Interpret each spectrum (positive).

Spectrum(Title="S1", PrecursorMz=374.3050, Charge="1+", msms=[(57.0706,11,"C4H9+"),(71.0861,3),(74.0970,100,"C4H12N+"),(75.1001,4),(81.0702,3),(89.0601,13),(93.0701,3),(95.0857,4),(107.0857,3),(109.1011,3),(121.1011,2),(133.0862,5),(133.1012,3),(149.0957,2),(195.1215,3),(253.1945,4),(374.3017,11,"C24H40NO2+ precursor")])
-> Composition C24H40NO2+; not identified further. Confidence 0.98. RT = 592 s

Spectrum(Title="S2", PrecursorMz=421.3519, Charge="1+", msms=[(57.0706,5,"C4H9+"),(71.0860,3),(74.0970,11),(81.0701,2),(87.0443,3),(89.0602,100),(90.0631,3),(93.0698,3),(95.0855,3),(107.0703,2),(109.1009,2),(133.0859,39),(134.0893,3),(151.0959,3),(177.1121,4),(195.1212,2),(239.1487,9,"C10H23O6+")])
-> C23H49O6+; most likely C23H48O6 as [M+H]+. No structure assigned. Confidence 0.95. RT = 593 s.
Chance of each structure for C23H48O6 [M+H]+: 2-[2-[2-[2-(2-tridecoxyethoxy)ethoxy]ethoxy]ethoxy]ethanol, CCCCCCCCCCCCCOCCOCCOCCOCCOCCO, p=48%; something else, p=52%

Spectrum(Title="S3", PrecursorMz=716.5516, Charge="1+", msms=[(57.0706,9,"C4H9+"),(74.0970,67),(75.1003,3),(81.0703,5,"C6H9+"),(87.0445,8,"C4H7O2+"),(89.0602,100,"C4H9O2+"),(90.0637,4),(93.0702,5,"C7H9+"),(95.0859,5,"C7H11+"),(107.0860,4,"C8H11+"),(109.1014,4,"C8H13+"),(119.0859,4),(121.1017,6),(133.0860,44),(134.0891,3),(135.1168,4,"C10H15+"),(137.0598,3),(145.1010,3),(147.1172,3),(159.1167,3),(177.1123,12,"C8H17O4+"),(419.3113,3)])
-> Composition C36H78NO12+; not identified further. Confidence 0.96. RT = 600 s

Spectrum(Title="S4", PrecursorMz=621.4359, Charge="1+", msms=[(55.0549,16,"C4H7+"),(67.0548,29,"C5H7+"),(69.0705,22,"C5H9+"),(74.0970,87),(79.0548,22,"C6H7+"),(81.0704,100,"C6H9+"),(83.0860,18,"C6H11+"),(93.0702,28,"C7H9+"),(95.0859,36,"C7H11+"),(107.0859,19,"C8H11+"),(109.1013,18,"C8H13+"),(121.1012,28),(123.0805,18,"C8H11O+"),(127.0754,43,"C7H11O2+"),(135.1167,23,"C10H15+"),(147.1170,21),(149.0963,25),(216.8486,17),(249.1848,24,"C16H25O2+"),(273.1849,32,"C18H25O2+"),(291.1951,93,"C18H27O3+"),(292.1985,21)])
-> Composition C36H61O8+; not identified further. Confidence 0.94. RT = 603 s

Spectrum(Title="S5", PrecursorMz=256.2633, Charge="1+", msms=[(55.0549,1,"C4H7+"),(57.0705,12,"C4H9+"),(58.0738,1),(64.0637,1),(69.0704,3,"C5H9+"),(71.0496,1,"C4H7O+"),(71.0861,5,"C5H11+"),(74.0606,5,"C3H8NO+"),(81.0704,1,"C6H9+"),(83.0860,2,"C6H11+"),(85.1016,2,"C6H13+"),(88.0761,19,"C4H10NO+"),(89.0797,1),(95.0858,1,"C7H11+"),(97.1013,1,"C7H13+"),(100.0759,1,"C5H10NO+"),(102.0916,11,"C5H12NO+"),(116.1071,3,"C6H14NO+"),(130.1227,1,"C7H16NO+"),(144.1378,1),(158.1536,1),(256.2631,100,"C16H34NO+ precursor")])
-> Composition C16H34NO+; not identified further. May be an in-source fragment. Confidence 1.00. RT = 606 s

Spectrum(Title="S6", PrecursorMz=436.3394, Charge="1+", msms=[(57.0706,15,"C4H9+"),(69.0703,6,"C5H9+"),(71.0858,5,"C5H11+"),(74.0970,87,"C4H12N+"),(75.1001,7),(81.0701,8,"C6H9+"),(89.0602,100),(90.0633,7),(95.0858,11,"C7H11+"),(107.0855,6,"C8H11+"),(109.1012,7,"C8H13+"),(119.0849,5,"C9H11+"),(121.1009,6),(123.1167,5,"C9H15+"),(133.0859,50),(135.1162,8,"C10H15+"),(159.1160,4),(177.1120,7),(217.8528,16),(239.1488,19),(381.2774,6),(436.3399,55,"C24H47NNaO4+ precursor")])
-> C24H47NNaO4+; most likely C24H47NO4 as [M+Na]+. No structure assigned. This ion alone may not settle the call. Confidence 0.91. RT = 611 s

Spectrum(Title="S7", PrecursorMz=273.2210, Charge="1+", msms=[(57.0705,6,"C4H9+"),(81.0704,9,"C6H9+"),(88.0761,9),(93.0703,10,"C7H9+"),(95.0859,15,"C7H11+"),(106.0865,7),(107.0857,11,"C8H11+"),(109.0650,9,"C7H9O+"),(109.1015,17,"C8H13+"),(121.0648,9,"C8H9O+"),(123.0806,11,"C8H11O+"),(123.1169,12,"C9H15+"),(133.1011,11),(135.1168,9,"C10H15+"),(145.1013,7),(149.0959,8),(163.1116,52,"C11H15O+"),(173.1326,7,"C13H17+"),(199.1480,14,"C15H19+ loss of C4H10O"),(217.1586,21,"C15H21O+ loss of C4H8"),(255.2105,9,"C19H27+ loss of H2O"),(273.2209,100,"C19H29O+ precursor")])
-> Composition C19H29O+; not identified further. May be an in-source fragment. Confidence 1.00. RT = 612 s

Spectrum(Title="S8", PrecursorMz=481.3134, Charge="1+", msms=[(57.0706,7,"C4H9+"),(71.0859,5,"C5H11+"),(74.0969,39),(75.1002,3),(81.0700,4),(87.0443,4),(89.0602,100),(90.0631,4),(90.9771,3),(95.0855,3),(133.0860,44),(134.0887,3),(177.1125,10),(187.1105,3),(195.1221,3),(217.2189,11),(239.1474,3),(283.1749,12,"C12H27O7+"),(365.2657,4),(421.2928,10,"C23H42NaO5+ loss of C2H4O2"),(422.2931,3),(481.3165,16,"C25H46NaO7+ precursor")])
-> C25H46NaO7+; most likely C25H46O7 as [M+Na]+. No structure assigned. Confidence 0.98. RT = 613 s

Spectrum(Title="S9", PrecursorMz=518.3687, Charge="1+", msms=[(55.0548,3),(57.0342,9,"C3H5O+"),(57.0704,6,"C4H9+"),(61.0289,2),(67.0548,4,"C5H7+"),(69.0704,10,"C5H9+"),(74.0970,23),(81.0704,8,"C6H9+"),(83.0860,9,"C6H11+"),(95.0858,9,"C7H11+"),(97.1015,7,"C7H13+"),(109.1014,6,"C8H13+"),(117.0547,7,"C5H9O3+"),(121.1013,5),(123.1165,2),(135.1162,4),(159.0650,100,"C7H11O4+"),(160.0687,8),(265.2520,6,"C18H33O+"),(381.2993,31),(382.3023,9),(518.3734,3,"C27H52NO8+ precursor")])
-> Composition C27H52NO8+; not identified further. Confidence 1.00. RT = 627 s

Spectrum(Title="S10", PrecursorMz=523.3240, Charge="1+", msms=[(57.0706,18,"C4H9+"),(69.0704,3),(71.0860,8,"C5H11+"),(73.0289,4,"C3H5O2+"),(74.0970,98),(75.1003,5),(81.0705,2),(85.1014,5,"C6H13+"),(87.0444,5,"C4H7O2+"),(89.0601,100),(93.0701,2),(95.0857,2),(97.1017,2),(109.1015,3),(133.0859,51),(151.1111,2),(177.1122,13),(218.2060,3),(218.2314,6),(283.1754,4),(327.1997,7),(523.3253,2,"C27H48NaO8+ precursor")])
-> C27H48NaO8+; most likely C27H48O8 as [M+Na]+. No structure assigned. Confidence 0.93. RT = 629 s

Spectrum(Title="S11", PrecursorMz=384.3470, Charge="1+", msms=[(54.0690,7),(57.0706,17,"C4H9+"),(67.0548,8,"C5H7+"),(68.0998,6),(69.0704,9,"C5H9+"),(73.0291,10,"C3H5O2+"),(74.0970,100,"C4H12N+"),(81.0706,10,"C6H9+"),(83.0863,13,"C6H11+"),(87.0447,6,"C4H7O2+"),(93.0703,7,"C7H9+"),(95.0859,10,"C7H11+"),(96.0887,6),(97.1019,9,"C7H13+"),(99.8915,6),(107.0856,8,"C8H11+"),(109.1014,6,"C8H13+"),(135.1170,9,"C10H15+"),(303.3056,11,"C22H39+ loss of CH7NO3"),(303.3417,10),(338.3400,8)])
-> Composition C23H46NO3+; not identified further. Confidence 0.97. RT = 629 s.
Chance of each structure for C23H45NO3 [M+H]+: CCCCNC(=O)CCCCCCCCCCCCCCCCCC(=O)O (in silico), p=7%; N-Stearoyl valine, CCCCCCCCCCCCCCCCCC(=O)NC(C(=O)O)C(C)C, p=4%; something else, p=89%

Spectrum(Title="S12", PrecursorMz=420.3682, Charge="1+", msms=[(57.0706,18,"C4H9+"),(59.0496,6,"C3H7O+"),(71.0859,10,"C5H11+"),(73.0288,9,"C3H5O2+"),(74.0970,100),(75.1000,5),(85.1015,9,"C6H13+"),(89.0601,20),(90.9768,4),(133.0857,6),(205.0289,3)])
-> Composition C23H50NO5+; not identified further. Confidence 0.92. RT = 647 s

Spectrum(Title="S13", PrecursorMz=276.1188, Charge="1+", msms=[(56.9356,5),(72.0449,10,"C3H6NO+"),(73.0290,100,"C3H5O2+"),(90.0551,18,"C3H8NO2+"),(91.0541,5,"C7H7+"),(187.0704,5),(201.0468,9),(204.0971,9),(219.0571,6),(276.1192,65,"C10H18N3O6+ precursor")])
-> Composition C10H18N3O6+; not identified further. Confidence 0.96. RT = 677 s

Spectrum(Title="S14", PrecursorMz=213.0869, Charge="1+", msms=[(73.0289,100,"C3H5O2+"),(74.0969,5),(92.9325,3),(141.0658,58,"C6H9N2O2+ loss of C3H4O2"),(142.0695,4),(213.0872,38,"C9H13N2O4+ precursor")])
-> Composition C9H13N2O4+; not identified further. Confidence 0.99. RT = 678 s

Spectrum(Title="S15", PrecursorMz=180.1018, Charge="1+", msms=[(55.0549,10,"C4H7+"),(57.0596,4),(70.0659,8,"C4H8N+"),(73.0290,100,"C3H5O2+"),(83.0860,25,"C6H11+ loss of C4H3NO2"),(83.0905,4),(96.9627,4),(97.1024,4),(100.1124,35),(108.0810,86,"C7H10N+ loss of C3H4O2"),(109.0842,8),(126.1276,5),(134.0965,6,"C9H12N+ loss of CH2O2"),(138.1020,5),(180.1015,63,"C10H14NO2+ precursor")])
-> Composition C10H14NO2+; not identified further. Confidence 1.00. RT = 680 s

Spectrum(Title="S16", PrecursorMz=712.6810, Charge="1+", msms=[(55.0549,10,"C4H7+"),(57.0705,22,"C4H9+"),(60.0451,100,"C2H6NO+"),(67.0546,11,"C5H7+"),(69.0702,17,"C5H9+"),(71.0860,11,"C5H11+"),(74.0970,72,"C4H12N+"),(81.0702,18,"C6H9+"),(83.0857,15,"C6H11+"),(86.0605,10,"C4H8NO+"),(95.0858,15,"C7H11+"),(97.1015,8,"C7H13+"),(129.9874,18),(252.2683,8,"C17H34N+"),(264.2690,32,"C18H34N+"),(265.2520,11),(265.9615,9),(282.2788,58,"C18H36NO+"),(283.2826,12),(300.2891,19),(303.3183,11),(694.6707,14,"C44H88NO4+ loss of H2O")])
-> C44H90NO5+; most likely C44H89NO5 as [M+H]+. No structure assigned. Confidence 0.95. RT = 681 s

Spectrum(Title="S17", PrecursorMz=276.1186, Charge="1+", msms=[(72.0449,13,"C3H6NO+"),(73.0290,100,"C3H5O2+"),(74.0322,3),(90.0554,16,"C3H8NO2+"),(90.9770,20),(187.0718,5,"C7H11N2O4+ loss of C3H7NO2"),(204.0977,10,"C7H14N3O4+ loss of C3H4O2"),(230.1135,4,"C9H16N3O4+ loss of CH2O2"),(276.1189,74,"C10H18N3O6+ precursor")])
-> Formula C10H17N3O6 ([M+H]+), rings plus double bonds: 4. No structure assigned. RT = 815 s

Spectrum(Title="S18", PrecursorMz=153.0545, Charge="1+", msms=[(65.0392,37,"C5H5+ loss of C3H4O3"),(67.0548,28,"C5H7+ loss of C3H2O3"),(69.0704,19,"C5H9+ loss of C3O3"),(72.9377,63),(81.0704,30,"C6H9+ loss of C2O3"),(90.9480,20),(93.0339,87,"C6H5O+ loss of C2H4O2"),(93.0702,24),(95.0494,22,"C6H7O+ loss of C2H2O2"),(95.0858,29),(98.0715,34),(107.0604,43),(107.0858,29),(108.0685,26),(109.0651,32,"C7H9O+ loss of CO2"),(109.1015,43),(111.0443,100,"C6H7O2+ loss of C2H2O"),(113.9639,83),(125.0598,84,"C7H9O2+ loss of CO"),(131.9742,49),(137.0708,63),(153.0545,35,"C8H9O3+ precursor")])
-> Composition C8H9O3+; not identified further. Confidence 1.00. RT = 863 s.
Chance of each structure for C8H8O3 [M+H]+: Tetrahydrophthalic anhydride, O=C1OC(=O)C2CC=CCC12, p=7%; 7-methylidene-3,9-dioxatricyclo[4.3.0.02,4]nonan-8-one, C=C1C(=O)OC2C1CC1OC12, p=3%; something else, p=90%

Spectrum(Title="S19", PrecursorMz=285.2782, Charge="1+", msms=[(55.0549,17,"C4H7+"),(57.0705,100,"C4H9+"),(69.0706,39,"C5H9+"),(71.0861,61,"C5H11+"),(75.0442,15,"C3H7O2+"),(81.0704,23,"C6H9+"),(83.0862,17,"C6H11+"),(85.0651,15,"C5H9O+"),(85.1015,28,"C6H13+"),(89.0599,25),(95.0859,15,"C7H11+"),(103.0759,19,"C5H11O2+"),(107.0859,17,"C8H11+"),(131.0856,15),(133.1011,19),(171.0810,17),(217.9066,55),(227.1432,26),(239.1800,17),(268.9748,50),(269.9790,17),(270.9745,69)])
-> C18H37O2+; most likely C18H36O2 as [M+H]+. No structure assigned. Confidence 0.94. RT = 920 s

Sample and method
Source given for the study: environmental samples
Instrument: Q Exactive HF
Preparation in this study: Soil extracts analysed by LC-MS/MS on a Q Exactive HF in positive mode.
Method: positive mode LC-MS/MS, Q Exactive HF
Material: forest soil
Setting: forest
Data set: Tuebingen Forest Soil Meta-Metabolome
